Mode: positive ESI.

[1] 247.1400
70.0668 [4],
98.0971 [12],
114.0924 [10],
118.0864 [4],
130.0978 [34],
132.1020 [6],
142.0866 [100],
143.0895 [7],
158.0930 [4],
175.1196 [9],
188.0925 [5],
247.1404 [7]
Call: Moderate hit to Octopine, CC(NC(CCCN=C(N)N)C(=O)O)C(=O)O; C9H18N4O4 as [M+H]+. The formula is firmer than the structure. Class: Organic acids and derivatives > Carboxylic acids and derivatives. Retention 0.3 min.
Fragment ions: 247.1404 precursor; 188.0925 C8H14NO4+; 175.1196 C6H15N4O2+; 158.0930 C6H12N3O2+; 142.0866 C7H12NO2+; 130.0978 C5H12N3O+; 98.0971 C6H12N+

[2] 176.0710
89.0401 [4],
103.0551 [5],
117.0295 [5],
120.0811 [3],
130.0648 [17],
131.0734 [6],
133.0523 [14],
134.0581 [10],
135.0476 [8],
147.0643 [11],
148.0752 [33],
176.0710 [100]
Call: Ion formula C10H10NO2+; adduct and structure open. Possibly formed in the source. Retention 0.7 min.
Fragment ions: 176.0710 precursor; 148.0752 C9H10NO+; 133.0523 C8H7NO+•; 131.0734 C9H9N+•; 130.0648 C9H8N+; 120.0811 C8H10N+; 103.0551 C8H7+

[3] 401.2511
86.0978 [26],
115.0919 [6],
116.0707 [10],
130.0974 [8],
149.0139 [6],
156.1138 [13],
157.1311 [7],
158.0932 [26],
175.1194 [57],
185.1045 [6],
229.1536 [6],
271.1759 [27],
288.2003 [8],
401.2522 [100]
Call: C17H33N6O5+; most likely C17H32N6O5 as [M+H]+. No structure assigned. Class: Polypeptides. Retention 1.3 min.
Fragment ions: 401.2522 precursor; 271.1759 C12H23N4O3+; 185.1045 C7H13N4O2+; 175.1194 C6H15N4O2+; 158.0932 C6H12N3O2+; 156.1138 C7H14N3O+; 130.0974 C5H12N3O+; 116.0707 C5H10NO2+

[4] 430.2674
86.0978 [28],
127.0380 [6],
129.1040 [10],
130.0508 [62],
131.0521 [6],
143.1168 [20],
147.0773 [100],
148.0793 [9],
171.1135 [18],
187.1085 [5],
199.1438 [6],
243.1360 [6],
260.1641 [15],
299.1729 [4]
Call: C19H36N5O6+; most likely C19H35N5O6 as [M+H]+. No structure assigned. Retention 3.1 min.
Ranked candidates for C19H35N5O6 [M+H]+: 9% CC(C)CC(NC(=O)C(NC(=O)C(C)N)C(C)C)C(=O)NC(CCC(N)=O)C(=O)O (in silico); 3% CCC(C)C(NC(=O)C(NC(=O)C(C)N)C(C)C)C(=O)NC(CCC(N)=O)C(=O)O (in silico); 88% other
Fragment ions: 299.1729 C13H23N4O4+; 260.1641 C16H22NO2+; 199.1438 C10H19N2O2+; 187.1085 C8H15N2O3+; 171.1135 C8H15N2O2+; 147.0773 C5H11N2O3+; 130.0508 C5H8NO3+

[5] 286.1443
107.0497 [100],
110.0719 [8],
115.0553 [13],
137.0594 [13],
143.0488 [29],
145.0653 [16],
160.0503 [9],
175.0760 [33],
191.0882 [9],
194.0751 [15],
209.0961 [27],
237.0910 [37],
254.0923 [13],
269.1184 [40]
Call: Neutral formula C17H19NO3 ([M+H]+); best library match Coclaurine, SMILES COc1cc2c(cc1O)C(Cc1ccc(O)cc1)NCC2. Retention 3.1 min.
Fragment ions: 269.1184 C17H17O3+; 237.0910 C16H13O2+; 209.0961 C15H13O+; 175.0760 C11H11O2+; 145.0653 C10H9O+; 143.0488 C10H7O+; 137.0594 C8H9O2+; 115.0553 C9H7+; 107.0497 C7H7O+ hydroxybenzyl

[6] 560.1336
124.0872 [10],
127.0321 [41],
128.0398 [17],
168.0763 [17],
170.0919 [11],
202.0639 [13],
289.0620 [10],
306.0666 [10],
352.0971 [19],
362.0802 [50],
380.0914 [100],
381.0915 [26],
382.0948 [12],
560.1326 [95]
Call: Not annotated. Retention 3.2 min.

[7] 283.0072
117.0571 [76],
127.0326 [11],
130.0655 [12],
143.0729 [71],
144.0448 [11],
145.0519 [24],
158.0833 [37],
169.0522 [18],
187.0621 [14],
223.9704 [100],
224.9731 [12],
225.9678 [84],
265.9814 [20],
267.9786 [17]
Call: C11H12BrN2O2+; most likely C11H11BrN2O2 as [M+H]+. No structure assigned. Class: Indoles and derivatives. Retention 3.4 min.
Ranked candidates for C11H11BrN2O2 [M+H]+: 46% 5-Bromo-tryptophan, NC(Cc1c[nH]c2ccc(Br)cc12)C(=O)O; 16% 2-amino-3-(6-bromo-1H-indol-3-yl)propanoic acid, NC(Cc1c[nH]c2cc(Br)ccc12)C(=O)O; 38% other
Fragment ions: 265.9814 C11H9BrNO2+; 223.9704 C9H7BrNO+; 169.0522 C11H7NO+•; 158.0833 C10H10N2+•; 145.0519 C9H7NO+•; 144.0448 C9H6NO+; 143.0729 C10H9N+•; 130.0655 C9H8N+; 117.0571 C8H7N+•

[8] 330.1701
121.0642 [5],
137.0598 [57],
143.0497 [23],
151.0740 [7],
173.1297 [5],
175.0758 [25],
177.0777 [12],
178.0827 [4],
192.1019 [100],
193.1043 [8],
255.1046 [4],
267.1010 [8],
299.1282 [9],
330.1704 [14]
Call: [M+H]+, C19H23NO4, COc1ccc(CC2c3cc(O)c(OC)cc3CCN2C)cc1O, Reticuline [level 2]. Class: Isoquinolines and derivatives. Retention 3.4 min.
Fragment ions: 330.1704 precursor; 299.1282 C18H19O4+; 192.1019 C11H14NO2+ (*C1c2cc(O)c(OC)cc2CCN1C); 175.0758 C11H11O2+; 143.0497 C10H7O+; 137.0598 C8H9O2+ (*Cc1ccc(OC)c(O)c1)

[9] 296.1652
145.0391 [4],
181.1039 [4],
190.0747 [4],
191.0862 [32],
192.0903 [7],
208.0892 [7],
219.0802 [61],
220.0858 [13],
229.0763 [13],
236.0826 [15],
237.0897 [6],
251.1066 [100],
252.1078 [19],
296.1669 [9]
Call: Ion formula C19H22NO2+; adduct and structure open. Retention 3.9 min.
Fragment ions: 296.1669 precursor; 251.1066 C17H15O2+; 219.0802 C16H11O+; 191.0862 C15H11+

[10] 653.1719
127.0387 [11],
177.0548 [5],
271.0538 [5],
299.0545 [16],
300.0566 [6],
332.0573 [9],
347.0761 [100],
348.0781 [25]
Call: Ion formula C29H33O17+; adduct and structure open. Retention 4.2 min.
Fragment ions: 347.0761 C17H15O8+; 299.0545 C16H11O6+; 177.0548 C10H9O3+; 127.0387 C6H7O3+

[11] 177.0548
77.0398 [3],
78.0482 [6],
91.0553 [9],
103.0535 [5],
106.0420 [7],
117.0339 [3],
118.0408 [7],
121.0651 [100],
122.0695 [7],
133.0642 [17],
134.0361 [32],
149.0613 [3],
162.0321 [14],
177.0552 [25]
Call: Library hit: herniarin; C10H8O3; [M+H]+; COc1ccc2ccc(=O)oc2c1. Retention 4.5 min.
Fragment ions: 177.0552 precursor; 162.0321 C9H6O3+•; 134.0361 C8H6O2+•; 133.0642 C9H9O+; 121.0651 C8H9O+; 103.0535 C8H7+; 91.0553 C7H7+

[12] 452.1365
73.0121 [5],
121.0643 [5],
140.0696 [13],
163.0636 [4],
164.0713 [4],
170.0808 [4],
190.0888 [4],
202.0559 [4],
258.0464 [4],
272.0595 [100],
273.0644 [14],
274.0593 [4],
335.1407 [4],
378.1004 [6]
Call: Unassigned. Retention 4.6 min.

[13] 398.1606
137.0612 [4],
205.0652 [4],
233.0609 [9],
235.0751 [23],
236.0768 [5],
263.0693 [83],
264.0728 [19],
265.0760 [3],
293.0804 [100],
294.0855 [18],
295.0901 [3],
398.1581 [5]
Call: Ion formula C22H24NO6+; adduct and structure open. Retention 4.7 min.
Fragment ions: 398.1581 precursor; 293.0804 C18H13O4+; 235.0751 C16H11O2+; 233.0609 C16H9O2+

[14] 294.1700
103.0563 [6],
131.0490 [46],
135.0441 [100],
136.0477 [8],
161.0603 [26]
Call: Ion formula C16H24NO4+; adduct and structure open. Class: Benzodioxoles. Retention 5.1 min.
Fragment ions: 161.0603 C10H9O2+; 135.0441 C8H7O2+; 131.0490 C9H7O+

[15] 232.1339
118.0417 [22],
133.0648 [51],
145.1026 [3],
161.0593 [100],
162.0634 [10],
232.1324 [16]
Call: Ion formula C14H18NO2+; adduct and structure open. Retention 5.2 min.
Fragment ions: 232.1324 precursor; 161.0593 C10H9O2+; 133.0648 C9H9O+; 118.0417 C8H6O+•

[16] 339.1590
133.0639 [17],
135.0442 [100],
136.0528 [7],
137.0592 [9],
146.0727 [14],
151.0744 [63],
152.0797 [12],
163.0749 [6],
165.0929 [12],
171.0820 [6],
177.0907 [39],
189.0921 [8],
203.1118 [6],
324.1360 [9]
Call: Ion formula C21H23O4+; adduct and structure open. Retention 5.3 min.
Fragment ions: 189.0921 C12H13O2+; 177.0907 C11H13O2+; 163.0749 C10H11O2+; 146.0727 C10H10O+•; 137.0592 C8H9O2+; 135.0442 C8H7O2+

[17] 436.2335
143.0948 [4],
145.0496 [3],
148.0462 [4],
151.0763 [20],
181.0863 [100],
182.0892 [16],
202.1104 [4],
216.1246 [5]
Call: C23H34NO7+; most likely C23H30O7 as [M+NH4]+. No structure assigned. Retention 5.4 min.
Fragment ions: 181.0863 C10H13O3+; 151.0763 C9H11O2+

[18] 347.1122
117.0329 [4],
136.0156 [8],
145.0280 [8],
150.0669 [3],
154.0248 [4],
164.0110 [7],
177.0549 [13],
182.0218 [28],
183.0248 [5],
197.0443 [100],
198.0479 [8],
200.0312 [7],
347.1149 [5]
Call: C18H19O7+; most likely C18H18O7 as [M+H]+. No structure assigned. Class: Flavonoids. Retention 5.4 min.
Ranked candidates for C18H18O7 [M+H]+: 13% COc1cc(C2CC(=O)c3c(cc(OC)c(OC)c3O)O2)ccc1O (in silico); 7% 3',5-Dihydroxy-4',6,7-trimethoxyflavanone, COc1ccc(C2CC(=O)c3c(cc(OC)c(OC)c3O)O2)cc1O; 5% Agestricin D, COc1cc(C2CC(=O)c3c(cc(OC)c(O)c3OC)O2)ccc1O; 75% other
Fragment ions: 347.1149 precursor; 197.0443 C9H9O5+; 182.0218 C8H6O5+•; 177.0549 C10H9O3+; 145.0280 C9H5O2+

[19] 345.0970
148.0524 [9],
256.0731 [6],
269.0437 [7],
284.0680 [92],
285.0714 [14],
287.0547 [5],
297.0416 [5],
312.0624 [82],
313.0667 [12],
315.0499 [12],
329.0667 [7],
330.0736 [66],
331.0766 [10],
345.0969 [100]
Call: C18H17O7+; most likely C18H16O7 as [M+H]+. No structure assigned. Class: Flavonoids. Retention 5.5 min.
Ranked candidates for C18H16O7 [M+H]+: 50% Cirsilineol, COc1cc(-c2cc(=O)c3c(O)c(OC)c(OC)cc3o2)ccc1O; 31% Eupatorin, COc1ccc(-c2cc(=O)c3c(O)c(OC)c(OC)cc3o2)cc1O; 19% other
Fragment ions: 345.0969 precursor; 330.0736 C17H14O7+•; 329.0667 C17H13O7+; 315.0499 C16H11O7+; 312.0624 C17H12O6+•; 287.0547 C15H11O6+; 284.0680 C16H12O5+•; 148.0524 C9H8O2+•

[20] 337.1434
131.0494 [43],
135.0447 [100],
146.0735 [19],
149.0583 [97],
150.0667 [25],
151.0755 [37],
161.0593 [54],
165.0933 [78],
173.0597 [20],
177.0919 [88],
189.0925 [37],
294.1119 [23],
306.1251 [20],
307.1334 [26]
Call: Ion formula C21H21O4+; adduct and structure open. Retention 5.6 min.
Fragment ions: 307.1334 C20H19O3+; 306.1251 C20H18O3+•; 177.0919 C11H13O2+; 173.0597 C11H9O2+; 161.0593 C10H9O2+; 151.0755 C9H11O2+; 146.0735 C10H10O+•; 135.0447 C8H7O2+; 131.0494 C9H7O+

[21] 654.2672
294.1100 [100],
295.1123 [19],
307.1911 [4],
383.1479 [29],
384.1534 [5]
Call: No annotation. Retention 5.7 min.

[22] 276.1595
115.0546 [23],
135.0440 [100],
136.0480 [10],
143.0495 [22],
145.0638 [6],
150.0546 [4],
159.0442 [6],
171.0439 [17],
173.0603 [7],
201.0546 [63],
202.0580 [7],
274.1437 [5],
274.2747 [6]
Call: Ion formula C16H22NO3+; adduct and structure open. Class: Benzodioxoles. Retention 5.8 min.
Fragment ions: 173.0603 C11H9O2+; 159.0442 C10H7O2+; 143.0495 C10H7O+; 135.0440 C8H7O2+; 115.0546 C9H7+

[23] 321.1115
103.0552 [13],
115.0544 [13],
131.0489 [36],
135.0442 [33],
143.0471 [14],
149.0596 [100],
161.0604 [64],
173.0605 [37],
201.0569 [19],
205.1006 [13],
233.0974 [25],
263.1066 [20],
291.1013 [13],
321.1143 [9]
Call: Ion formula C20H17O4+; adduct and structure open. Retention 5.9 min.
Fragment ions: 321.1143 precursor; 291.1013 C19H15O3+; 263.1066 C18H15O2+; 233.0974 C17H13O+; 173.0605 C11H9O2+; 161.0604 C10H9O2+; 149.0596 C9H9O2+; 135.0442 C8H7O2+; 131.0489 C9H7O+; 115.0544 C9H7+; 103.0552 C8H7+

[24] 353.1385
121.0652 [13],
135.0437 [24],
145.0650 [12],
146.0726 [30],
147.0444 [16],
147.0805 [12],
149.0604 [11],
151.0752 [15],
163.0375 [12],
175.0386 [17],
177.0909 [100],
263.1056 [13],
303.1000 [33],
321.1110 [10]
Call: Ion formula C21H21O5+; adduct and structure open. Retention 6.0 min.
Fragment ions: 177.0909 C11H13O2+; 175.0386 C10H7O3+; 151.0752 C9H11O2+; 149.0604 C9H9O2+; 147.0805 C10H11O+; 147.0444 C9H7O2+; 146.0726 C10H10O+•; 145.0650 C10H9O+; 135.0437 C8H7O2+; 121.0652 C8H9O+

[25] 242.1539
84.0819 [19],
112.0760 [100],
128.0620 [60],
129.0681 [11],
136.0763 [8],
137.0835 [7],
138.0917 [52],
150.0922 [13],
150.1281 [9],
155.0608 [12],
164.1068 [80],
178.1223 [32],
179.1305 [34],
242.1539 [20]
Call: Ion formula C16H20NO+; adduct and structure open. Class: Piperidines. Retention 6.1 min.
Fragment ions: 242.1539 precursor; 179.1305 C11H17NO+•; 178.1223 C11H16NO+; 164.1068 C10H14NO+; 150.1281 C10H16N+; 150.0922 C9H12NO+; 138.0917 C8H12NO+; 136.0763 C8H10NO+; 128.0620 C10H8+•; 112.0760 C6H10NO+; 84.0819 C5H10N+

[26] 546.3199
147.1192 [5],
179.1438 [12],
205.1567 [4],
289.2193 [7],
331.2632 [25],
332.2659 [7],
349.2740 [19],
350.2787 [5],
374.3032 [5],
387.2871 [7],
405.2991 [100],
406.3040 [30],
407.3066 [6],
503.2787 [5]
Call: Ion formula C27H49NO8P+; adduct and structure open. Class: Glycerophospholipids. Retention 6.2 min.
Fragment ions: 503.2787 C25H44O8P+; 405.2991 C25H41O4+; 349.2740 C22H37O3+; 331.2632 C22H35O2+; 179.1438 C12H19O+

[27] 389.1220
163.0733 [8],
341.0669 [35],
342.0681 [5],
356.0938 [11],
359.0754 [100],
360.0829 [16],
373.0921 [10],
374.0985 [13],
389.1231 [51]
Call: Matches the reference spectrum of 5-Demethylnobiletin. Formula C20H20O8, ion [M+H]+, structure c12c(O)c(OC)c(OC)c(OC)c1oc(-c1ccc(OC)c(OC)c1)cc2=O. Retention 6.3 min.
Fragment ions: 389.1231 precursor; 373.0921 C19H17O8+; 359.0754 C18H15O8+; 341.0669 C18H13O7+

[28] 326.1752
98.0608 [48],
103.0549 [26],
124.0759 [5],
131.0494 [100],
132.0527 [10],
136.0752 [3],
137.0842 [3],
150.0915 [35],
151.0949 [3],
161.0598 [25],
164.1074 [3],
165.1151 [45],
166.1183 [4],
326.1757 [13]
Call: Ion formula C20H24NO3+; adduct and structure open. Class: Benzodioxoles. Retention 6.6 min.
Fragment ions: 326.1757 precursor; 165.1151 C10H15NO+•; 161.0598 C10H9O2+; 150.0915 C9H12NO+; 131.0494 C9H7O+; 124.0759 C7H10NO+; 103.0549 C8H7+; 98.0608 C5H8NO+

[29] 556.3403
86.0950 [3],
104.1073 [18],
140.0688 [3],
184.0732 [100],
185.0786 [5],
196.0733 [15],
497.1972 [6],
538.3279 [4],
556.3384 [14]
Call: LPC 21:5, C29H50NO7P, [M+H]+; lysophosphatidylcholine by its class-specific fragments. Retention 6.8 min.
Fragment ions: 556.3384 precursor; 196.0733 C6H15NO4P+; 184.0732 C5H15NO4P+; 104.1073 C5H14NO+

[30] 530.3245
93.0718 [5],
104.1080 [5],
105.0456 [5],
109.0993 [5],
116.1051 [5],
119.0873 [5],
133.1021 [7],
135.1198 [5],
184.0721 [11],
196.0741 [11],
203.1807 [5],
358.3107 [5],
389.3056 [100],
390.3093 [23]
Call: Ion formula C27H49NO7P+; adduct and structure open. Class: Glycerophospholipids. Retention 7.2 min.
Fragment ions: 389.3056 C25H41O3+; 358.3107 C24H40NO+; 203.1807 C15H23+; 196.0741 C6H15NO4P+; 133.1021 C10H13+; 104.1080 C5H14NO+

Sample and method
Source given for the study: food metagenome
Mass spectrometer: maXis
Method: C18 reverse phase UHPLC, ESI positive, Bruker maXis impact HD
Setting: solid material, frozen
Material: Octopus_cooked_NS_as_to_cooking_method
Extract: ethanol-water (19:1)
Study: GFOP - Food - Beverage - Data set 1
